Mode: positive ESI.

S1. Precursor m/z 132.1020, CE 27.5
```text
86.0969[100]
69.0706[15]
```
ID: Likely formula C6H13NO2 ([M+H]+, ion C6H14NO2+). Likely class: Carboxylic acids and derivatives. (p = 0.99).
Peak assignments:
86.0969 C5H12N+ (loss of CH2O2)
69.0706 C5H9+ (loss of CH5NO2)
Candidates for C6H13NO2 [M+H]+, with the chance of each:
Isoleucine, CCC(C)C(N)C(=O)O 0.30
Norleucine, CCCCC(N)C(=O)O 0.06
other 0.64

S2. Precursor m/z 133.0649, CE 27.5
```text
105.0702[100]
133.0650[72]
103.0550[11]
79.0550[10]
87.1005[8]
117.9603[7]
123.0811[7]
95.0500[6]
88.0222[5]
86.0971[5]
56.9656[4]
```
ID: Ion formula C9H9O+; adduct and structure open. (p = 1.00).
Peak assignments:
133.0650 precursor
105.0702 C8H9+ (loss of CO)
103.0550 C8H7+ (loss of CH2O)
95.0500 C6H7O+ (loss of C3H2)
79.0550 C6H7+ (loss of C3H2O)

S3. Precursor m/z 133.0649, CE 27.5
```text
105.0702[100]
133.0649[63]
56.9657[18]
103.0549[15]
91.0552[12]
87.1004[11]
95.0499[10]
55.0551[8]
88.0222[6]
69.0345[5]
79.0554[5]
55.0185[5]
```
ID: Ion formula C9H9O+; adduct and structure open. (p = 1.00).
Peak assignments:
133.0649 precursor
105.0702 C8H9+ (loss of CO)
103.0549 C8H7+ (loss of CH2O)
95.0499 C6H7O+ (loss of C3H2)
91.0552 C7H7+ (loss of C2H2O)
69.0345 C4H5O+ (loss of C5H4)
55.0185 C3H3O+ (loss of C6H6)
Candidates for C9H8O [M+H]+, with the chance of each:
6-methyl-1-benzofuran, Cc1ccc2ccoc2c1 0.04
4-Methylbenzofuran, Cc1cccc2occc12 0.03
5-methyl-1-benzofuran, Cc1ccc2occc2c1 0.03
other 0.90

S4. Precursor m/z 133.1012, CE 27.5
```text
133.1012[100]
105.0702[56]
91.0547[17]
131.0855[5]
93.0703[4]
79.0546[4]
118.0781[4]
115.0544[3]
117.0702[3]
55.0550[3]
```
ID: Ion formula C10H13+; adduct and structure open. (p = 1.00).
Peak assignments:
133.1012 precursor
117.0702 C9H9+ (loss of CH4)
105.0702 C8H9+ (loss of C2H4)
93.0703 C7H9+ (loss of C3H4)
91.0547 C7H7+ (loss of C3H6)
79.0546 C6H7+ (loss of C4H6)
55.0550 C4H7+ (loss of C6H6)

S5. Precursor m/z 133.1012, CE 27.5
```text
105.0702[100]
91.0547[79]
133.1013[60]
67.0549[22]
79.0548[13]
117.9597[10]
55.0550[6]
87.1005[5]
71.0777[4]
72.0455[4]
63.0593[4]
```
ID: Ion formula C10H13+; adduct and structure open. (p = 1.00).
Peak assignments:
133.1013 precursor
105.0702 C8H9+ (loss of C2H4)
91.0547 C7H7+ (loss of C3H6)
79.0548 C6H7+ (loss of C4H6)
67.0549 C5H7+ (loss of C5H6)
55.0550 C4H7+ (loss of C6H6)

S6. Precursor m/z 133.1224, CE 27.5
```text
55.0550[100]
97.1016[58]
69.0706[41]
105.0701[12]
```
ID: Likely formula C7H16O2 ([M+H]+, ion C7H17O2+). (p = 0.99).
Peak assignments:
97.1016 C7H13+ (loss of 2 H2O)
69.0706 C5H9+ (loss of C2H8O2)
55.0550 C4H7+ (loss of C3H10O2)

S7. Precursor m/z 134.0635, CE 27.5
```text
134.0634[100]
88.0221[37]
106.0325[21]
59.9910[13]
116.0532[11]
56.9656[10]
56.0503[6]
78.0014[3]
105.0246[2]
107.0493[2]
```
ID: Likely formula C5H11NOS ([M+H]+, ion C5H12NOS+). (p = 0.97).
Peak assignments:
134.0634 precursor
116.0532 C5H10NS+ (loss of H2O)
106.0325 C3H8NOS+ (loss of C2H4)
88.0221 C3H6NS+ (loss of C2H6O)
78.0014 CH4NOS+ (loss of C4H8)
59.9910 CH2NS+ (loss of C4H10O)
56.0503 C3H6N+ (loss of C2H6OS)

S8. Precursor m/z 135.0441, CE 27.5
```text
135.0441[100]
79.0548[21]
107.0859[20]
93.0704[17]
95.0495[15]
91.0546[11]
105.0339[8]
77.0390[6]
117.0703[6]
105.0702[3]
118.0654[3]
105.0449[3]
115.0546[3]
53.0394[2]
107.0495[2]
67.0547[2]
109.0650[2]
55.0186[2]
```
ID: Ion formula C8H7O2+; adduct and structure open. (p = 1.00).
Peak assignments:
135.0441 precursor
107.0495 C7H7O+ (loss of CO)
105.0339 C7H5O+ (loss of CH2O)
91.0546 C7H7+ (loss of CO2)
79.0548 C6H7+ (loss of C2O2)
77.0390 C6H5+ (loss of C2H2O2)
55.0186 C3H3O+ (loss of C5H4O)
53.0394 C4H5+ (loss of C4H2O2)
Candidates, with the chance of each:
2-(hydroxymethyl)benzoic acid, O=C(O)c1ccccc1CO as [M+H-H2O]+ 0.12
Phthalide, O=C1OCc2ccccc21 as [M+H]+ 0.05
other 0.83

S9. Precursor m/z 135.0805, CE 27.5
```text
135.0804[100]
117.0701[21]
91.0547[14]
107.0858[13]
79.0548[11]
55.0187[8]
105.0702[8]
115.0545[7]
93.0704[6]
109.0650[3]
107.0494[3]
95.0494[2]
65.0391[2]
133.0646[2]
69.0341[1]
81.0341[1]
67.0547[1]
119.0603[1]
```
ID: Ion formula C9H11O+; adduct and structure open. (p = 1.00).
Peak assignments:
135.0804 precursor
117.0701 C9H9+ (loss of H2O)
109.0650 C7H9O+ (loss of C2H2)
107.0858 C8H11+ (loss of CO)
107.0494 C7H7O+ (loss of C2H4)
105.0702 C8H9+ (loss of CH2O)
95.0494 C6H7O+ (loss of C3H4)
93.0704 C7H9+ (loss of C2H2O)
91.0547 C7H7+ (loss of C2H4O)
81.0341 C5H5O+ (loss of C4H6)
79.0548 C6H7+ (loss of C3H4O)
69.0341 C4H5O+ (loss of C5H6)
67.0547 C5H7+ (loss of C4H4O)
65.0391 C5H5+ (loss of C4H6O)
55.0187 C3H3O+ (loss of C6H8)
Candidates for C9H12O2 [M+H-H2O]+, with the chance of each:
3a-hydroxy-5,6,7,7a-tetrahydro-4H-inden-1-one, O=C1C=CC2(O)CCCCC12 0.05
7-hydroxy-3a,4,5,6,7,7a-hexahydroinden-1-one, O=C1C=CC2CCCC(O)C12 0.03
3-(cyclohexen-1-yl)prop-2-enoic acid, O=C(O)C=CC1=CCCCC1 0.03
other 0.89

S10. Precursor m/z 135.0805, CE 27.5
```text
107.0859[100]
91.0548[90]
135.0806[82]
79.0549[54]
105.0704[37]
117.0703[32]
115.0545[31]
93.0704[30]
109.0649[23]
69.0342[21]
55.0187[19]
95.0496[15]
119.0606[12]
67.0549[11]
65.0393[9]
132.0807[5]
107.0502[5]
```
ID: Ion formula C9H11O+; adduct and structure open. (p = 1.00).
Peak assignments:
135.0806 precursor
117.0703 C9H9+ (loss of H2O)
109.0649 C7H9O+ (loss of C2H2)
107.0859 C8H11+ (loss of CO)
107.0502 C7H7O+ (loss of C2H4)
105.0704 C8H9+ (loss of CH2O)
95.0496 C6H7O+ (loss of C3H4)
93.0704 C7H9+ (loss of C2H2O)
91.0548 C7H7+ (loss of C2H4O)
79.0549 C6H7+ (loss of C3H4O)
69.0342 C4H5O+ (loss of C5H6)
67.0549 C5H7+ (loss of C4H4O)
65.0393 C5H5+ (loss of C4H6O)
55.0187 C3H3O+ (loss of C6H8)

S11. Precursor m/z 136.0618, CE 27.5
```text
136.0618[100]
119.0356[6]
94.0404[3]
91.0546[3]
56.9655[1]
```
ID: Ion formula C5H6N5+; adduct and structure open. (p = 1.00).
Peak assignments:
136.0618 precursor
119.0356 C5H3N4+ (loss of NH3)
94.0404 C4H4N3+ (loss of CH2N2)

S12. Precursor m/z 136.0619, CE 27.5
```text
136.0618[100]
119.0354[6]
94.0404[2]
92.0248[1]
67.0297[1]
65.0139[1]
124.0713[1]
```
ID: Putatively Adenine (C5H5N5, [M+H]+): Nc1ncnc2[nH]cnc12.
Peak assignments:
136.0618 precursor
119.0354 C5H3N4+ (loss of NH3)
94.0404 C4H4N3+ (loss of CH2N2)
92.0248 C4H2N3+ (loss of CH4N2)
67.0297 C3H3N2+ (loss of C2H3N3)
65.0139 C3HN2+ (loss of C2H5N3)

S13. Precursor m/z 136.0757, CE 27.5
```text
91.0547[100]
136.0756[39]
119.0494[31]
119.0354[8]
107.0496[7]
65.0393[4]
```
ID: Ion formula C8H10NO+; adduct and structure open. (p = 1.00).
Peak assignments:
136.0756 precursor
119.0494 C8H7O+ (loss of NH3)
107.0496 C7H7O+ (loss of CH3N)
91.0547 C7H7+ (loss of CH3NO)
65.0393 C5H5+ (loss of C3H5NO)

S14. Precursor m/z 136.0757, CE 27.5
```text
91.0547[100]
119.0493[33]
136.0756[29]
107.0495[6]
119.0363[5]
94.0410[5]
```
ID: Ion formula C8H10NO+; adduct and structure open. Likely class: Phenols. (p = 1.00).
Peak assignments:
136.0756 precursor
119.0493 C8H7O+ (loss of NH3)
107.0495 C7H7O+ (loss of CH3N)
91.0547 C7H7+ (loss of CH3NO)

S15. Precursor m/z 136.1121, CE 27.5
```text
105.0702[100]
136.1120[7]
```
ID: Ion formula C9H14N+; adduct and structure open. (p = 1.00).
Peak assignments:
136.1120 precursor
105.0702 C8H9+ (loss of CH5N)

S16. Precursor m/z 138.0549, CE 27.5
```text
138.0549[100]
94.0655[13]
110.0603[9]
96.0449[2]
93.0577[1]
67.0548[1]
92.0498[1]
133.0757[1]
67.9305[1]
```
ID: Ion formula C7H8NO2+; adduct and structure open. (p = 1.00).
Peak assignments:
138.0549 precursor
110.0603 C6H8NO+ (loss of CO)
96.0449 C5H6NO+ (loss of C2H2O)
94.0655 C6H8N+ (loss of CO2)
92.0498 C6H6N+ (loss of CH2O2)
67.0548 C5H7+ (loss of C2HNO2)

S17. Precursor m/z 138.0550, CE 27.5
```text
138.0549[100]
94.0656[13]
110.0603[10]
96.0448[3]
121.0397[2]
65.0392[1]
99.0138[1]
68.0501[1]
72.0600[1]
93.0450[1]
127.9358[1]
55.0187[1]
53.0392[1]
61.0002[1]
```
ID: Ion formula C7H8NO2+; adduct and structure open. (p = 1.00).
Peak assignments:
138.0549 precursor
110.0603 C6H8NO+ (loss of CO)
96.0448 C5H6NO+ (loss of C2H2O)
94.0656 C6H8N+ (loss of CO2)
68.0501 C4H6N+ (loss of C3H2O2)
65.0392 C5H5+ (loss of C2H3NO2)
55.0187 C3H3O+ (loss of C4H5NO)
53.0392 C4H5+ (loss of C3H3NO2)

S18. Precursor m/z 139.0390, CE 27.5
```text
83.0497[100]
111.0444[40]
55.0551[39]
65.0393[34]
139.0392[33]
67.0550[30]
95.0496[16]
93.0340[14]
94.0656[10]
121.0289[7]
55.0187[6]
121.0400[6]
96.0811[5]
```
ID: Ion formula C7H7O3+; adduct and structure open. (p = 1.00).
Peak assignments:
139.0392 precursor
121.0289 C7H5O2+ (loss of H2O)
111.0444 C6H7O2+ (loss of CO)
95.0496 C6H7O+ (loss of CO2)
93.0340 C6H5O+ (loss of CH2O2)
83.0497 C5H7O+ (loss of C2O2)
67.0550 C5H7+ (loss of C2O3)
65.0393 C5H5+ (loss of C2H2O3)
55.0551 C4H7+ (loss of C3O3)
55.0187 C3H3O+ (loss of C4H4O2)

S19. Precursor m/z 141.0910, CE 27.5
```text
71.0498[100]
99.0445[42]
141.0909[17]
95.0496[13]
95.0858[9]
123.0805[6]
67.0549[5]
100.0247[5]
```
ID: Ion formula C8H13O2+; adduct and structure open. (p = 1.00).
Peak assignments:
141.0909 precursor
123.0805 C8H11O+ (loss of H2O)
99.0445 C5H7O2+ (loss of C3H6)
95.0858 C7H11+ (loss of CH2O2)
95.0496 C6H7O+ (loss of C2H6O)
71.0498 C4H7O+ (loss of C4H6O)
67.0549 C5H7+ (loss of C3H6O2)

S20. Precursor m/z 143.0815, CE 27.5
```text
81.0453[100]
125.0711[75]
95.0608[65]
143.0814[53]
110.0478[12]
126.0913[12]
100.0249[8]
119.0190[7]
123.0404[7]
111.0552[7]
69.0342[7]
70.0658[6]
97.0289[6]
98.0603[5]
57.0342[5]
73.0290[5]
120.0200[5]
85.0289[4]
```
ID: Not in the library, but it fragments like Histidinol (NC(CO)Cc1cnc[nH]1) offset by +0.9840 = +O -HN. Likely C6H10N2O2, observed as [M+H]+. The link is tentative.
Peak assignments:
143.0814 precursor
125.0711 C6H9N2O+ (loss of H2O)
98.0603 C5H8NO+ (loss of CH3NO)
95.0608 C5H7N2+ (loss of CH4O2)
81.0453 C4H5N2+ (loss of C2H6O2)
69.0342 C4H5O+ (loss of C2H6N2O)
57.0342 C3H5O+ (loss of C3H6N2O)

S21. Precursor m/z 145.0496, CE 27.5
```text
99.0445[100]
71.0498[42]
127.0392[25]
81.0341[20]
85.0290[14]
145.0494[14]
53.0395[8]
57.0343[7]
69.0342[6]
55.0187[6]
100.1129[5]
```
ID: Ion formula C6H9O4+; adduct and structure open. (p = 1.00).
Peak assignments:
145.0494 precursor
127.0392 C6H7O3+ (loss of H2O)
99.0445 C5H7O2+ (loss of CH2O2)
85.0290 C4H5O2+ (loss of C2H4O2)
81.0341 C5H5O+ (loss of CH2O2 + H2O)
71.0498 C4H7O+ (loss of C2H2O3)
69.0342 C4H5O+ (loss of C2H4O3)
57.0343 C3H5O+ (loss of C3H4O3)
55.0187 C3H3O+ (loss of C3H6O3)
53.0395 C4H5+ (loss of C2H4O4)

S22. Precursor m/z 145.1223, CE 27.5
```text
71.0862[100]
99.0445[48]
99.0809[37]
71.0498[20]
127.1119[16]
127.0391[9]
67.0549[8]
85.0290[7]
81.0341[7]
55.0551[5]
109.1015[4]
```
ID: Likely formula C8H16O2 ([M+H]+, ion C8H17O2+). (p = 0.90).
Peak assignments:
127.1119 C8H15O+ (loss of H2O)
109.1015 C8H13+ (loss of 2 H2O)
99.0809 C6H11O+ (loss of C2H6O)
71.0862 C5H11+ (loss of C3H6O2)
71.0498 C4H7O+ (loss of C4H10O)
67.0549 C5H7+ (loss of C3H10O2)
55.0551 C4H7+ (loss of C4H10O2)

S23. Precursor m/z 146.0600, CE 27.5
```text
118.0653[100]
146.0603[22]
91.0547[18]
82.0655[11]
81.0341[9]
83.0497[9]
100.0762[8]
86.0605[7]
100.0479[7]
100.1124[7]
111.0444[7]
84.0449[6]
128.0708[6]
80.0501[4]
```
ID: Ion formula C9H8NO+; adduct and structure open. (p = 1.00).
Peak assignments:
146.0603 precursor
118.0653 C8H8N+ (loss of CO)
91.0547 C7H7+ (loss of C2HNO)
81.0341 C5H5O+ (loss of C4H3N)
80.0501 C5H6N+ (loss of C4H2O)

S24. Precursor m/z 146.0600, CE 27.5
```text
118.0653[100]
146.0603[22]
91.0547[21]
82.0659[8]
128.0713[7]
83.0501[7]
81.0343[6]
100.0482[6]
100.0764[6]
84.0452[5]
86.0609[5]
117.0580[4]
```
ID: Ion formula C9H8NO+; adduct and structure open. (p = 1.00).
Peak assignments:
146.0603 precursor
118.0653 C8H8N+ (loss of CO)
91.0547 C7H7+ (loss of C2HNO)
81.0343 C5H5O+ (loss of C4H3N)

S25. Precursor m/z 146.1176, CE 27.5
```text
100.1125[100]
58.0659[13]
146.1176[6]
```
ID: Ion formula C7H16NO2+; adduct and structure open. (p = 1.00).
Peak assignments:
146.1176 precursor
100.1125 C6H14N+ (loss of CH2O2)
58.0659 C3H8N+ (loss of C4H8O2)

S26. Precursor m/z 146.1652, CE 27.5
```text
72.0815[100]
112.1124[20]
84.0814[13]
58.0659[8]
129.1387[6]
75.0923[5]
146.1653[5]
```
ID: spermidine, NCCCCNCCCN; C7H19N3, [M+H]+. No standard was run. (p = 0.90).
Peak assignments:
146.1653 precursor
129.1387 C7H17N2+ (loss of NH3)
75.0923 C3H11N2+ (loss of C4H9N)
72.0815 C4H10N+ from *CCCCN
58.0659 C3H8N+ (loss of C4H12N2)
Candidates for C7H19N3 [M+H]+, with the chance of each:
spermidine, NCCCCNCCCN 0.90
other 0.10

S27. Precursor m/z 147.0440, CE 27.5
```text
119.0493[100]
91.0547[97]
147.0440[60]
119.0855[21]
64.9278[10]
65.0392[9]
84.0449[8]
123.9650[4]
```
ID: Ion formula C9H7O2+; adduct and structure open. (p = 1.00).
Peak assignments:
147.0440 precursor
119.0493 C8H7O+ (loss of CO)
91.0547 C7H7+ (loss of C2O2)
65.0392 C5H5+ (loss of C4H2O2)

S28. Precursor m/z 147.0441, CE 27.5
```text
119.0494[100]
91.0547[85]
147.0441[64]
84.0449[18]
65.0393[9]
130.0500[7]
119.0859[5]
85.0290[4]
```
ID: Ion formula C9H7O2+; adduct and structure open. (p = 1.00).
Peak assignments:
147.0441 precursor
119.0494 C8H7O+ (loss of CO)
91.0547 C7H7+ (loss of C2O2)
65.0393 C5H5+ (loss of C4H2O2)

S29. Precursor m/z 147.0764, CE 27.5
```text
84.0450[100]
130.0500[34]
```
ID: Level 2: Glutamine | C5H10N2O3 | [M+H]+ | N=C(O)CCC(N)C(=O)O.
Peak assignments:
130.0500 C5H8NO3+ (loss of NH3)
84.0450 C4H6NO+ (loss of CH5NO2)

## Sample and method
Study organism: Ginkgo biloba
MS platform: Q Exactive
Data set: Reference metabolome of Ginkgo biloba, several tissues, redundant spectra removed
